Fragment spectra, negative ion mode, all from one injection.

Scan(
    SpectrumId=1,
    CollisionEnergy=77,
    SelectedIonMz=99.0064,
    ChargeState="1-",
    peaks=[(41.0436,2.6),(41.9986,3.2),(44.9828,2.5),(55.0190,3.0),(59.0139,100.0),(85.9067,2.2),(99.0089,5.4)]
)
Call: Composition C4H3O3-; not identified further. (p = 0.91). Retention 7.4 min.

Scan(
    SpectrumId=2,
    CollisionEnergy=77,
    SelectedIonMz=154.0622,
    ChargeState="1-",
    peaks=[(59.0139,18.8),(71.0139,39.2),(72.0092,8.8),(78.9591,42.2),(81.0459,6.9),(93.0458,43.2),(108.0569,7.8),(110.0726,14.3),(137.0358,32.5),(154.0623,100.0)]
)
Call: Composition C6H8N3O2-; not identified further. Likely class: Carboxylic acids and derivatives. (p = 1.00). Retention 7.4 min.
Peak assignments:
  154.0623 C6H8N3O2- precursor
  137.0358 C6H5N2O2- (loss of NH3)
  110.0726 C5H8N3- (loss of CO2)
  108.0569 C5H6N3- (loss of CH2O2)
  93.0458 C5H5N2- (loss of CH3NO2)
  81.0459 C4H5N2- (loss of C2H3NO2)
  72.0092 C2H2NO2- (loss of C4H6N2)
  71.0139 C3H3O2- (loss of C3H5N3)
  59.0139 C2H3O2- (loss of C4H5N3)

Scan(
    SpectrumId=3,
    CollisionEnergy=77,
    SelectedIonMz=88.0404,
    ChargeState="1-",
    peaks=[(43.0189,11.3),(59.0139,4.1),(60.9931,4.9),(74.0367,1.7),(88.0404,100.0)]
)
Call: Composition C3H6NO2-; not identified further. May be an in-source fragment. (p = 0.99). Retention 7.4 min.
Peak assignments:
  88.0404 C3H6NO2- precursor
  59.0139 C2H3O2- (loss of CH3N)
  43.0189 C2H3O- (loss of CH3NO)

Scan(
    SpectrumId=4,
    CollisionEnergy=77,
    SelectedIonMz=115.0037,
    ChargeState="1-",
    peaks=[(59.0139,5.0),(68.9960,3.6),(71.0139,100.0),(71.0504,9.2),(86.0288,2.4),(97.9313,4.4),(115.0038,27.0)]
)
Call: Composition C4H3O4-; not identified further. May be an in-source fragment. (p = 1.00). Retention 7.4 min.
Peak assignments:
  115.0038 C4H3O4- precursor
  71.0139 C3H3O2- (loss of CO2)
  59.0139 C2H3O2- (loss of C2O2)

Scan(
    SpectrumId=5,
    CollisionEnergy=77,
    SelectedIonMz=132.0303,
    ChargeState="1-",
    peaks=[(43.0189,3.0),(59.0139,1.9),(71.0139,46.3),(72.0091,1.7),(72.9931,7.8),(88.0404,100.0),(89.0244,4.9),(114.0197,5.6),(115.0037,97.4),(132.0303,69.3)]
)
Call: Composition C4H6NO4-; not identified further. Likely class: Carboxylic acids and derivatives. May be an in-source fragment. (p = 1.00). Retention 7.5 min.
Peak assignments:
  132.0303 C4H6NO4- precursor
  115.0037 C4H3O4- (loss of NH3)
  114.0197 C4H4NO3- (loss of H2O)
  89.0244 C3H5O3- (loss of HNCO)
  88.0404 C3H6NO2- (loss of CO2)
  72.9931 C2HO3- (loss of C2H5NO)
  71.0139 C3H3O2- (loss of CH3NO2)

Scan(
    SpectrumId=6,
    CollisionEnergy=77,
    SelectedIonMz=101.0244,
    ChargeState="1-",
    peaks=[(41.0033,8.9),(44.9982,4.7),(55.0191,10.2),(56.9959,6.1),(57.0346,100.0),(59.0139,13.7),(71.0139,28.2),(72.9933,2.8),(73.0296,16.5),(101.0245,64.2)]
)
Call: Composition C4H5O3-; not identified further. (p = 1.00). Retention 7.5 min.
Peak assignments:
  101.0245 C4H5O3- precursor
  73.0296 C3H5O2- (loss of CO)
  71.0139 C3H3O2- (loss of CH2O)
  59.0139 C2H3O2- (loss of C2H2O)
  57.0346 C3H5O- (loss of CO2)
  55.0191 C3H3O- (loss of CH2O2)
  44.9982 CHO2- (loss of C3H4O)
  41.0033 C2HO- (loss of C2H4O2)

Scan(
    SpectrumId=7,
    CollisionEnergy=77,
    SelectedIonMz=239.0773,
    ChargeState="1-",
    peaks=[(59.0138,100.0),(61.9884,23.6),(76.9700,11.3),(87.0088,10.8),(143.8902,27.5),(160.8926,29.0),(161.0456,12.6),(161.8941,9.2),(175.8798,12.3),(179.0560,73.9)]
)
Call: Composition C8H15O8-; not identified further. (p = 1.00). Retention 7.5 min.
Peak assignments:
  179.0560 C6H11O6- (loss of C2H4O2)
  161.0456 C6H9O5- (loss of C2H6O3)
  87.0088 C3H3O3-
  59.0138 C2H3O2-

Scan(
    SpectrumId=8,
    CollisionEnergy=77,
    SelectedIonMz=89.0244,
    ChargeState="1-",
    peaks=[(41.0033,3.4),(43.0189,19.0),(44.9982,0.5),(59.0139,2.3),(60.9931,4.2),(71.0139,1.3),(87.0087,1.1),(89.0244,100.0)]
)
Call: Composition C3H5O3-; not identified further. (p = 1.00). Retention 7.5 min.
Peak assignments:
  89.0244 C3H5O3- precursor
  71.0139 C3H3O2- (loss of H2O)
  60.9931 CHO3- (loss of C2H4)
  59.0139 C2H3O2- (loss of CH2O)
  43.0189 C2H3O- (loss of CH2O2)
  41.0033 C2HO- (loss of CH4O2)

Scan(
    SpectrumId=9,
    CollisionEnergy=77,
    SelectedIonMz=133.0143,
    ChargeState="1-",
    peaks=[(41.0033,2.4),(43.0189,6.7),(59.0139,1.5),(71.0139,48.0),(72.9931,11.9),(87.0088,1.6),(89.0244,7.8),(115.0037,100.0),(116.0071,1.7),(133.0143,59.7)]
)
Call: Composition C4H5O5-; not identified further. Likely class: Hydroxy acids and derivatives. May be an in-source fragment. (p = 1.00). Retention 7.5 min.
Peak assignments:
  133.0143 C4H5O5- precursor
  115.0037 C4H3O4- (loss of H2O)
  89.0244 C3H5O3- (loss of CO2)
  72.9931 C2HO3- (loss of C2H4O2)
  71.0139 C3H3O2- (loss of CH2O3)
  43.0189 C2H3O- (loss of C2H2O4)

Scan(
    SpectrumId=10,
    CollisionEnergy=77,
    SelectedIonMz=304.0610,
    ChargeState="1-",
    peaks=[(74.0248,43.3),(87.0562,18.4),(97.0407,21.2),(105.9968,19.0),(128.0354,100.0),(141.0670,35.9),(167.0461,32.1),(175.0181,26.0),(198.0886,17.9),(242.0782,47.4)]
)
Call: Composition C10H14N3O6S-; not identified further. Likely class: Carboxylic acids and derivatives. (p = 0.98). Retention 7.5 min.
Peak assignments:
  242.0782 C9H12N3O5- (loss of CH2OS)
  198.0886 C8H12N3O3-
  175.0181 C5H7N2O3S-
  167.0461 C7H7N2O3-
  141.0670 C6H9N2O2-
  128.0354 C5H6NO3-
  105.9968 C2H4NO2S-
  97.0407 C4H5N2O-
  87.0562 C3H7N2O-
  74.0248 C2H4NO2-

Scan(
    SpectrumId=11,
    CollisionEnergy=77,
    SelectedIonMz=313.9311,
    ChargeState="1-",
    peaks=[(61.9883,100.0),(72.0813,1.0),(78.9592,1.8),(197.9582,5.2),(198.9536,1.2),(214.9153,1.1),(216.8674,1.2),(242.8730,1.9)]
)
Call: No confident match or formula. Retention 7.5 min.

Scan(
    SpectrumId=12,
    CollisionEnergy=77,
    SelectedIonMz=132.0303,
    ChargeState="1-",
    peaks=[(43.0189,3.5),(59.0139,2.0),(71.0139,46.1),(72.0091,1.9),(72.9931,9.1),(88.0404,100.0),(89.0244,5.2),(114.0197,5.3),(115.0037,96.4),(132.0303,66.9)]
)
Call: Composition C4H6NO4-; not identified further. May be an in-source fragment. (p = 1.00). Retention 7.5 min.
Peak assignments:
  132.0303 C4H6NO4- precursor
  115.0037 C4H3O4- (loss of NH3)
  114.0197 C4H4NO3- (loss of H2O)
  89.0244 C3H5O3- (loss of HNCO)
  88.0404 C3H6NO2- (loss of CO2)
  72.9931 C2HO3- (loss of C2H5NO)
  71.0139 C3H3O2- (loss of CH3NO2)

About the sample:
Organism or sample type: Mus musculus
Instrument: Thermo orbitrap exploris 240
Sample metadata: material: differentiated brown adipocytes; treatment: 13C-labelled BCAA (Leu, Ile, Val) tracer; genotype: MBC knockout; time: 2 h; Cell; chromatography: HILIC; ACQUITY UPLC BEH Amide (100 × 2.1mm, 1.7um)
Study: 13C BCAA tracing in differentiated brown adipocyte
